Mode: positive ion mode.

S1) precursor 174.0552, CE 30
> 132.044(36)
> 146.060(999) "C9H8NO+ (loss of CO)"
Result: Ion formula C10H8NO2+; adduct and structure open. (p = 1.00). It comes off at 1.5 min.
Structure candidates, most likely first: (2-oxo-2,3-dihydro-1H-indol-3-yl)acetic acid, O=C(O)CC1C(O)=Nc2ccccc21 as [M+H-H2O]+: 0.30 | 2-quinolinecarboxylic acid, O=C(O)c1ccc2ccccc2n1 as [M+H]+: 0.10 | N-Phenylmaleimide, O=C1C=CC(=O)N1c1ccccc1 as [M+H]+: 0.07 | not listed: 0.53

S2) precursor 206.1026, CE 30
> 69.070(26)
> 70.073(23)
> 85.065(999) "C5H9O+ (loss of C3H7NO4)"
> 87.008(179) "C3H3O3+ (loss of C5H13NO2)"
> 105.019(34)
> 161.079(30)
Result: Ion formula C8H16NO5+; adduct and structure open. (p = 1.00). It comes off at 1.6 min.

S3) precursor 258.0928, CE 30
> 104.107(30) "C5H14NO+ (loss of C5H7KOS)"
> 199.762(29)
> 258.093(999) "C10H21KNO2S+ (precursor)"
Result: Ion formula C10H21KNO2S+; adduct and structure open. Another ion of the same compound would help confirm this. (p = 0.92). It comes off at 1.6 min.

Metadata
Sample origin: Arabidopsis thaliana
MS platform: Thermo Q Exactive HF hybrid Orbitrap
Sample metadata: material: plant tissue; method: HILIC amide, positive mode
Study: Arabidopsis Nit1 knockout metabolomics
